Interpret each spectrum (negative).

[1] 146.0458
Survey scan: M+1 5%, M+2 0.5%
- 74.0245 [2]
- 101.9336 [3]
- 102.0558 [100] <C4H8NO2->
- 128.0350 [49] <C5H6NO3->
- 146.0456 [22] <C5H8NO4- precursor>
Annotation: The ion is C5H8NO4-. Likely class: Carboxylic acids and derivatives. Confidence 1.00. tR 51 s. Energy setting: 35.

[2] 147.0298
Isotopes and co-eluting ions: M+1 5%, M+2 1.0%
- 57.0343 [8] <C3H5O->
- 59.0135 [100] <C2H3O2->
- 60.0492 [2]
- 71.0135 [14] <C3H3O2->
- 75.0085 [16] <C2H3O3->
- 78.9588 [69]
- 82.9339 [3]
- 83.0135 [3]
- 86.9111 [3]
- 87.0085 [8] <C3H3O3->
- 87.8670 [3]
- 88.0468 [3]
- 91.9947 [3]
- 95.0505 [3]
- 99.0085 [13] <C4H3O3->
- 101.0050 [4]
- 102.0557 [15]
- 103.0590 [5]
- 110.9849 [21]
- 128.0352 [4]
- 129.0190 [5] <C5H5O4->
- 136.0755 [3]
- 147.0299 [3] <C5H7O5- precursor>
Annotation: The ion is C5H7O5-. Confidence 1.00. tR 52 s. Energy setting: 35.

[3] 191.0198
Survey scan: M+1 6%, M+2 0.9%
- 57.0343 [8] <C3H5O->
- 59.0135 [18] <C2H3O2->
- 67.0186 [3]
- 71.0135 [13] <C3H3O2->
- 83.0136 [3]
- 87.0084 [100] <C3H3O3->
- 99.0085 [7] <C4H3O3->
- 101.0241 [2]
- 111.0084 [3]
Annotation: Likely formula C6H8O7 ([M-H]-, ion C6H7O7-). Confidence 0.99. tR 51 s. Energy setting: 35.
Chance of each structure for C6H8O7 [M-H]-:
  O=C(O)C(=O)C(=O)C(O)C(O)CO: 38%
  not listed: 62%

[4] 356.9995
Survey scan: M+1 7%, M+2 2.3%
- 78.9588 [32] <O3P->
- 96.9693 [100] <H2O4P->
- 138.9799 [5] <C2H4O5P->
- 168.9904 [3]
- 199.0011 [3]
- 259.0222 [35] <C6H12O9P->
Annotation: The ion is C6H15O13P2-. Confidence 0.99. tR 48 s. Energy setting: 35.

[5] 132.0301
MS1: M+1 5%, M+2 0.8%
- 71.0135 [26] <C3H3O2->
- 72.0088 [4] <C2H2NO2->
- 78.9587 [29]
- 88.0401 [100] <C3H6NO2->
- 96.9693 [21]
- 114.0196 [5] <C4H4NO3->
- 115.0034 [19] <C4H3O4->
- 132.0299 [26] <C4H6NO4- precursor>
Annotation: The ion is C4H6NO4-. Likely class: Carboxylic acids and derivatives. Confidence 0.92. tR 49 s. Energy setting: 35.

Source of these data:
Organism or sample type: Homo sapiens
Acquired on: Thermo Fusion Tribrid Orbitrap
Run details: clinical group: non-IBD control; treatment: none (non-IBD control); material: colon biopsy; chromatography: Reversed phase; ACQUITY UPLC CSH C18 (100 x 1 mm, 1.7 um); factor: Control; sample source: Biopsy
Data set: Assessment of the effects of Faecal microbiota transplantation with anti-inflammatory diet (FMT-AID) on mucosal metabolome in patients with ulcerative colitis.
